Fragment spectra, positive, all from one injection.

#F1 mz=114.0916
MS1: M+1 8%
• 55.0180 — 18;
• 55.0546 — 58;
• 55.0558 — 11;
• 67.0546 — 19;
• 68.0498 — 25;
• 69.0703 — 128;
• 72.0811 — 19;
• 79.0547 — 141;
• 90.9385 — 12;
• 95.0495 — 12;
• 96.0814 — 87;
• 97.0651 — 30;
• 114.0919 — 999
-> Peaks explained: 96.0814 C6H10N+, 79.0547 C6H7+, 69.0703 C5H9+, 55.0546 C4H7+. The ion is C6H12NO+. RT = 12.2 min CE 35.

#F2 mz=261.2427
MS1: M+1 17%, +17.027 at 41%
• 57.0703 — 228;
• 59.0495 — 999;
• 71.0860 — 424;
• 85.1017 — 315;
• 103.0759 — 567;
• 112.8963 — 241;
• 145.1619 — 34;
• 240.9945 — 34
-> Assigned ions: 103.0759 C5H11O2+, 71.0860 C5H11+, 59.0495 C3H7O+. Ion C15H33O3+, likely [M+H]+ of C15H32O3; structure open. Likely class: Organooxygen compounds. RT = 12.0 min CE 35.
Chance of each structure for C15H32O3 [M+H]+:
  1-[2-(2-methoxyethoxy)ethoxy]decane, CCCCCCCCCCOCCOCCOC 0.45
  something else 0.55

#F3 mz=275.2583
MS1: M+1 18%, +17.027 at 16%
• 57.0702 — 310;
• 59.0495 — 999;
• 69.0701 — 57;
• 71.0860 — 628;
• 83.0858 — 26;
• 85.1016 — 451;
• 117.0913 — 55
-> Fragments: 85.1016 C6H13+, 71.0860 C5H11+, 59.0495 C3H7O+. Ion C16H35O3+, likely [M+H]+ of C16H34O3; structure open. RT = 12.2 min CE 35.
Chance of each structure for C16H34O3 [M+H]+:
  1-(1-decoxypropan-2-yloxy)propan-2-ol, CCCCCCCCCCOCC(C)OCC(C)O 0.11
  CC(C)CCCC(C)CCOCC(C)OCC(C)O (in silico) 0.08
  something else 0.81

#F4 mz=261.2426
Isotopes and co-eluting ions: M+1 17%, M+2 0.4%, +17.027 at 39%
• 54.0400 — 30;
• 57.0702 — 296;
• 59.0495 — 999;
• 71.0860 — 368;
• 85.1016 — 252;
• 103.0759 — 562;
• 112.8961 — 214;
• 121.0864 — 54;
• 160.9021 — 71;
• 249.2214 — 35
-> Main product ions: 103.0759 C5H11O2+, 59.0495 C3H7O+. Ion C15H33O3+, likely [M+H]+ of C15H32O3; structure open. Likely class: Organooxygen compounds. RT = 12.2 min CE 35.
Chance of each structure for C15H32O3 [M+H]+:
  1-[2-(2-methoxyethoxy)ethoxy]decane, CCCCCCCCCCOCCOCCOC 0.45
  something else 0.55

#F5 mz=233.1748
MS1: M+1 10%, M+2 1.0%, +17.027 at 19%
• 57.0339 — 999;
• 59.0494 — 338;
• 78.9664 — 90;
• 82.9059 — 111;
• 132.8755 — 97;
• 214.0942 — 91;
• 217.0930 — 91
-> Fragments: 59.0494 C3H7O+, 57.0339 C3H5O+. The ion is C12H25O4+. RT = 12.1 min CE 35.

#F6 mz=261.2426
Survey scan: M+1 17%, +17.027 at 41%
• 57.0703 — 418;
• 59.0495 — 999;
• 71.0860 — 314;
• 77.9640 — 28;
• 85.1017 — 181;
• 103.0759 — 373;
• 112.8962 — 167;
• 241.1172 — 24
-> Main product ions: 103.0759 C5H11O2+, 85.1017 C6H13+, 71.0860 C5H11+, 59.0495 C3H7O+, 57.0703 C4H9+. Ion C15H33O3+, likely [M+H]+ of C15H32O3; structure open. Likely class: Organooxygen compounds. RT = 12.3 min CE 35.
Chance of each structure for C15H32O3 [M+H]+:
  1-[2-(2-methoxyethoxy)ethoxy]decane, CCCCCCCCCCOCCOCCOC 0.45
  something else 0.55

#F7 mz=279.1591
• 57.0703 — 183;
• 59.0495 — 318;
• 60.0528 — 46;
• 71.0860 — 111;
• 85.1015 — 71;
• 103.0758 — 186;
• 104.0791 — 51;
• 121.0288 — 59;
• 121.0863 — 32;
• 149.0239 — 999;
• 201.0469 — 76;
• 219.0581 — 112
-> Assigned ions: 149.0239 C8H5O3+, 103.0758 C5H11O2+, 59.0495 C3H7O+. Ion C16H23O4+, likely [M+H]+ of C16H22O4; structure open. Likely class: Benzene and substituted derivatives. RT = 12.4 min CE 35.
Chance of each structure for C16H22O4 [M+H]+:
  Dibutyl phthalate, CCCCOC(=O)c1ccccc1C(=O)OCCCC 0.30
  MEHP, CCCCC(CC)COC(=O)c1ccccc1C(=O)O 0.10
  Diisobutyl phthalate, CC(C)COC(=O)c1ccccc1C(=O)OCC(C)C 0.06
  Octyl hydrogen phthalate, CCCCCCCCOC(=O)c1ccccc1C(=O)O 0.06
  something else 0.48

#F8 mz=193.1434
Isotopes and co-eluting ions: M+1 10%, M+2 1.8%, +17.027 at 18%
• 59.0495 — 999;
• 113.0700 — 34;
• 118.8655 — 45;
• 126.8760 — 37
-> The ion is C9H21O4+. RT = 12.3 min CE 35.

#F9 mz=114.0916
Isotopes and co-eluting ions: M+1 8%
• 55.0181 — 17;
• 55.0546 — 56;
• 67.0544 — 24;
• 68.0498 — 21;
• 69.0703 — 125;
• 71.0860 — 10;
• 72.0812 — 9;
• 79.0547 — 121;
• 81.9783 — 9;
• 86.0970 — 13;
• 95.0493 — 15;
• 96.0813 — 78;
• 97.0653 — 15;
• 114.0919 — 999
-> Fragments: 96.0813 C6H10N+, 79.0547 C6H7+, 69.0703 C5H9+, 55.0546 C4H7+. The ion is C6H12NO+. RT = 12.0 min CE 35.

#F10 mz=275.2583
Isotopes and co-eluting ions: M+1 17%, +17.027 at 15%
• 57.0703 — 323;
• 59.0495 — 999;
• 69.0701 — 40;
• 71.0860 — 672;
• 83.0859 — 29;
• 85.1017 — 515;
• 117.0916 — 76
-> Fragments: 85.1017 C6H13+, 71.0860 C5H11+, 59.0495 C3H7O+, 57.0703 C4H9+. Ion C16H35O3+, likely [M+H]+ of C16H34O3; structure open. RT = 12.2 min CE 35.
Chance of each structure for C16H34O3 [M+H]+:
  1-(1-decoxypropan-2-yloxy)propan-2-ol, CCCCCCCCCCOCC(C)OCC(C)O 0.11
  CC(C)CCCC(C)CCOCC(C)OCC(C)O (in silico) 0.08
  something else 0.81

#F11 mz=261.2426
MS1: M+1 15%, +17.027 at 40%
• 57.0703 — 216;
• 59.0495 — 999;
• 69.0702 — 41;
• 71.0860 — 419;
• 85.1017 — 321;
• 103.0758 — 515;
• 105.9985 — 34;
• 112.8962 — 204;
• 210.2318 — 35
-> Fragment formulas: 103.0758 C5H11O2+, 85.1017 C6H13+, 71.0860 C5H11+, 59.0495 C3H7O+. Ion C15H33O3+, likely [M+H]+ of C15H32O3; structure open. RT = 12.3 min CE 35.
Chance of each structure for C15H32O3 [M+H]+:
  1-[2-(2-methoxyethoxy)ethoxy]decane, CCCCCCCCCCOCCOCCOC 0.45
  something else 0.55

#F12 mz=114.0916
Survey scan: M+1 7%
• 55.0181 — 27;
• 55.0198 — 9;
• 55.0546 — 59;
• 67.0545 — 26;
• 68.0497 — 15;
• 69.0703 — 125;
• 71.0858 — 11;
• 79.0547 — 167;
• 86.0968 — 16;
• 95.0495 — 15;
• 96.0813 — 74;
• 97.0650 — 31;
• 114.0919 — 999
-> Fragment formulas: 96.0813 C6H10N+, 79.0547 C6H7+, 69.0703 C5H9+, 55.0546 C4H7+. The ion is C6H12NO+. RT = 12.3 min CE 35.

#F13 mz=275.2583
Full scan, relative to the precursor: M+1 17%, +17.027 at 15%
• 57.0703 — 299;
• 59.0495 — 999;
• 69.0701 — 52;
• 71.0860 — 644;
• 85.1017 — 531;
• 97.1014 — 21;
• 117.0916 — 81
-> Main product ions: 71.0860 C5H11+, 59.0495 C3H7O+. Ion C16H35O3+, likely [M+H]+ of C16H34O3; structure open. RT = 12.3 min CE 35.
Chance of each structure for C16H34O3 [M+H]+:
  1-(1-decoxypropan-2-yloxy)propan-2-ol, CCCCCCCCCCOCC(C)OCC(C)O 0.11
  CC(C)CCCC(C)CCOCC(C)OCC(C)O (in silico) 0.08
  something else 0.81

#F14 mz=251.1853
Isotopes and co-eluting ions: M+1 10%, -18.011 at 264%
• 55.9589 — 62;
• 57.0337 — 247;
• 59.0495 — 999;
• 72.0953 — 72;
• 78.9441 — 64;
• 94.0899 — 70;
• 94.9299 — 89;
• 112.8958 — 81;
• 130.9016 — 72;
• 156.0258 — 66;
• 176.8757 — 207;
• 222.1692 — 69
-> The ion is C12H27O5+. This ion alone may not settle the call. RT = 12.0 min CE 35.

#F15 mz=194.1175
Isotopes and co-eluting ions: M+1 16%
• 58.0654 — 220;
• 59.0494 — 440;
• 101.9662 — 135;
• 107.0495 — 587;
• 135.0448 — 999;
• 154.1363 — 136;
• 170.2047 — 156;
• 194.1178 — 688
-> Main product ions: 135.0448 C8H7O2+, 107.0495 C7H7O+, 59.0494 C3H7O+. The ion is C11H16NO2+. RT = 12.2 min CE 35.

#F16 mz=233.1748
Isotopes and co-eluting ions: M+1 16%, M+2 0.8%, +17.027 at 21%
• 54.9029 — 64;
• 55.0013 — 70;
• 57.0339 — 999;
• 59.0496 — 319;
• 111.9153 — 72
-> Peaks explained: 59.0496 C3H7O+, 57.0339 C3H5O+. The ion is C12H25O4+. RT = 12.2 min CE 35.

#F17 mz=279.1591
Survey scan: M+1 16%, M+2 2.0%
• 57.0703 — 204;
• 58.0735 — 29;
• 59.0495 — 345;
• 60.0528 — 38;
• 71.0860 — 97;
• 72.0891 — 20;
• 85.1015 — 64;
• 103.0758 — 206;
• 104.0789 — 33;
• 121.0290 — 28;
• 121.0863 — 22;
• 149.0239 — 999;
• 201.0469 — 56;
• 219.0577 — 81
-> Fragment formulas: 149.0239 C8H5O3+, 103.0758 C5H11O2+, 85.1015 C6H13+, 71.0860 C5H11+, 59.0495 C3H7O+, 57.0703 C4H9+. Ion C16H23O4+, likely [M+H]+ of C16H22O4; structure open. Likely class: Benzene and substituted derivatives. RT = 12.3 min CE 35.
Chance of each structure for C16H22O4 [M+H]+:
  Dibutyl phthalate, CCCCOC(=O)c1ccccc1C(=O)OCCCC 0.30
  MEHP, CCCCC(CC)COC(=O)c1ccccc1C(=O)O 0.09
  Diisobutyl phthalate, CC(C)COC(=O)c1ccccc1C(=O)OCC(C)C 0.08
  Octyl hydrogen phthalate, CCCCCCCCOC(=O)c1ccccc1C(=O)O 0.04
  something else 0.49

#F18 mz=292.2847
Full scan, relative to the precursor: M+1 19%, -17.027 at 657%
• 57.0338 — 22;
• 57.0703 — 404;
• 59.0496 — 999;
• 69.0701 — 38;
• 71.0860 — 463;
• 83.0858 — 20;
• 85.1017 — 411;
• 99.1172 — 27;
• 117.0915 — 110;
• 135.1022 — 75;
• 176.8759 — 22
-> Fragment formulas: 135.1022 C6H15O3+, 117.0915 C6H13O2+, 85.1017 C6H13+, 71.0860 C5H11+, 59.0496 C3H7O+, 57.0703 C4H9+. Ion C16H38NO3+, likely [M+NH4]+ of C16H34O3; structure open. RT = 12.0 min CE 35.

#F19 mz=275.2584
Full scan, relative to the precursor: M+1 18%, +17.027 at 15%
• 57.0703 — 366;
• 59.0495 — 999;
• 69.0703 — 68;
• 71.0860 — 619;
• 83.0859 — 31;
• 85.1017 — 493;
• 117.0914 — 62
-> Peaks explained: 71.0860 C5H11+, 59.0495 C3H7O+. Ion C16H35O3+, likely [M+H]+ of C16H34O3; structure open. RT = 12.1 min CE 35.
Chance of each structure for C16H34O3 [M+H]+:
  1-(1-decoxypropan-2-yloxy)propan-2-ol, CCCCCCCCCCOCC(C)OCC(C)O 0.11
  CC(C)CCCC(C)CCOCC(C)OCC(C)O (in silico) 0.08
  something else 0.81

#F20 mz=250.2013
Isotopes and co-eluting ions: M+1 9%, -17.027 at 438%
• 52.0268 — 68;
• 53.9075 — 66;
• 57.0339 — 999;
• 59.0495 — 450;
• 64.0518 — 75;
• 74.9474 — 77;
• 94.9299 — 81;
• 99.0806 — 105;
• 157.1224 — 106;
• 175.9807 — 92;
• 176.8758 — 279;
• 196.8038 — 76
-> The ion is C12H28NO4+. This ion alone may not settle the call. RT = 12.1 min CE 35.

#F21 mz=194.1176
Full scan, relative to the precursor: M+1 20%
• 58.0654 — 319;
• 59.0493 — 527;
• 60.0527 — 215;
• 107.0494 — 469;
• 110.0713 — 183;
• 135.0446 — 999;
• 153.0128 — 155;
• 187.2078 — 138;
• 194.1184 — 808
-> Peaks explained: 135.0446 C8H7O2+, 107.0494 C7H7O+, 59.0493 C3H7O+, 58.0654 C3H8N+. Ion C11H16NO2+, likely [M+H]+ of C11H15NO2; structure open. RT = 12.3 min CE 35.
Chance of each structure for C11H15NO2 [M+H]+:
  Butyl 4-aminobenzoate, CCCCOC(=O)c1ccc(N)cc1 0.30
  pentyl pyridine-4-carboxylate, CCCCCOC(=O)c1ccncc1 0.05
  something else 0.65

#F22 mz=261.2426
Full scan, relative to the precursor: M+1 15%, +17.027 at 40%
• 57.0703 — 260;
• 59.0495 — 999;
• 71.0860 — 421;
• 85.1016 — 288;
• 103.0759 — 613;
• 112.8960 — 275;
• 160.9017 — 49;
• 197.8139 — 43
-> Assigned ions: 103.0759 C5H11O2+, 85.1016 C6H13+, 71.0860 C5H11+, 59.0495 C3H7O+, 57.0703 C4H9+. Ion C15H33O3+, likely [M+H]+ of C15H32O3; structure open. Likely class: Organooxygen compounds. RT = 12.1 min CE 35.
Chance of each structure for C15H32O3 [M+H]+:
  1-[2-(2-methoxyethoxy)ethoxy]decane, CCCCCCCCCCOCCOCCOC 0.45
  something else 0.55

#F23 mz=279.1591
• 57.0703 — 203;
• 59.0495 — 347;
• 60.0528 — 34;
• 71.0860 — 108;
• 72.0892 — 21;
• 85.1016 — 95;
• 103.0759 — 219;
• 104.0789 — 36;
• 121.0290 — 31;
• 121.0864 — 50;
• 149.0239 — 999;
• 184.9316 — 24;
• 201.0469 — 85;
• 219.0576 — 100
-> Peaks explained: 149.0239 C8H5O3+, 103.0759 C5H11O2+, 85.1016 C6H13+, 71.0860 C5H11+, 59.0495 C3H7O+, 57.0703 C4H9+. The ion is C16H23O4+. Likely class: Benzene and substituted derivatives. RT = 12.1 min CE 35.
Chance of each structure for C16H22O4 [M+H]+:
  Diisobutyl phthalate, CC(C)COC(=O)c1ccccc1C(=O)OCC(C)C 0.16
  Octyl hydrogen phthalate, CCCCCCCCOC(=O)c1ccccc1C(=O)O 0.07
  Dibutyl phthalate, CCCCOC(=O)c1ccccc1C(=O)OCCCC 0.05
  something else 0.72

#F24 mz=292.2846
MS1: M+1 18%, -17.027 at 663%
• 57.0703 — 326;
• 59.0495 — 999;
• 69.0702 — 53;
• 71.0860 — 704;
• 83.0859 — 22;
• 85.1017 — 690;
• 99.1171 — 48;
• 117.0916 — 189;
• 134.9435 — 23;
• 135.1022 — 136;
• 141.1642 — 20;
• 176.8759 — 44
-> Peaks explained: 85.1017 C6H13+, 71.0860 C5H11+, 59.0495 C3H7O+, 57.0703 C4H9+. Ion C16H38NO3+, likely [M+NH4]+ of C16H34O3; structure open. RT = 12.3 min CE 35.

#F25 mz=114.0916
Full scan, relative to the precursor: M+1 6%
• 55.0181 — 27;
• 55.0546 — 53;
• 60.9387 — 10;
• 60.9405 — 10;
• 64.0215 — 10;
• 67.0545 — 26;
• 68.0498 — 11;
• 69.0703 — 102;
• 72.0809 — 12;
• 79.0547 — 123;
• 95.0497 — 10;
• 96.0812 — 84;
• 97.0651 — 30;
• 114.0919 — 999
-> The ion is C6H12NO+. RT = 12.1 min CE 35.

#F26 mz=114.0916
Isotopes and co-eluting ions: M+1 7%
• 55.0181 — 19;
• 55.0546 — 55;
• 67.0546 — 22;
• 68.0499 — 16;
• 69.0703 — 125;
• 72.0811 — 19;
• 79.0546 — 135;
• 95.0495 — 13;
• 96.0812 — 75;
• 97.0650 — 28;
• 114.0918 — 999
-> Assigned ions: 96.0812 C6H10N+, 79.0546 C6H7+, 69.0703 C5H9+. The ion is C6H12NO+. RT = 12.2 min CE 35.

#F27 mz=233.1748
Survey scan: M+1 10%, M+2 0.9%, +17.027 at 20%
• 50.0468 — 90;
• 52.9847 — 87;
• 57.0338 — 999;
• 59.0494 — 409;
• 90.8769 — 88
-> Peaks explained: 59.0494 C3H7O+, 57.0338 C3H5O+. The ion is C12H25O4+. RT = 12.3 min CE 35.
Chance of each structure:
  3-[3-(3-prop-2-enoxypropoxy)propoxy]propan-1-ol, C=CCOCCCOCCCOCCCO as [M+H]+ 0.06
  Tetrapropylene glycol, CC(O)COC(C)COC(C)COC(C)CO as [M+H-H2O]+ 0.06
  CC=COC(C)COCC(C)OCC(C)O as [M+H]+ (in silico) 0.03
  something else 0.85

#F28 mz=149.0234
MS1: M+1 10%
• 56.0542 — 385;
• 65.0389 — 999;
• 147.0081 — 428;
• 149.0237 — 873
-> The ion is C8H5O3+. Possibly formed in the source. RT = 12.3 min CE 35.

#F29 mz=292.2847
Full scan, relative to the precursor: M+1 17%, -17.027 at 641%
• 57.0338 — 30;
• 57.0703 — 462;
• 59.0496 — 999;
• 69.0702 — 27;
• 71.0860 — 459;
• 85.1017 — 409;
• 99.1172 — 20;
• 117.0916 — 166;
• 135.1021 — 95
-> Fragment formulas: 59.0496 C3H7O+, 57.0703 C4H9+. Ion C16H38NO3+, likely [M+NH4]+ of C16H34O3; structure open. RT = 12.2 min CE 35.

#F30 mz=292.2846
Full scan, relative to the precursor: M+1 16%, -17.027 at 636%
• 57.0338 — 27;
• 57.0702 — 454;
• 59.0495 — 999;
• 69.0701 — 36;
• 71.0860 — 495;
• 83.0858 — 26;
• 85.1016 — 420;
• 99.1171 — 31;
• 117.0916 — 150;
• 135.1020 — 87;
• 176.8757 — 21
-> Fragment formulas: 85.1016 C6H13+, 71.0860 C5H11+, 59.0495 C3H7O+, 57.0702 C4H9+. Ion C16H38NO3+, likely [M+NH4]+ of C16H34O3; structure open. RT = 12.1 min CE 35.

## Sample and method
Organism or sample type: Vibrio cholerae
MS platform: Thermo Fusion Orbitrap
Sample metadata: method: hilic pos; strain: N16961 background; material: bacterial cells; sample source: Bacterial origin; factor: mutanat
Title: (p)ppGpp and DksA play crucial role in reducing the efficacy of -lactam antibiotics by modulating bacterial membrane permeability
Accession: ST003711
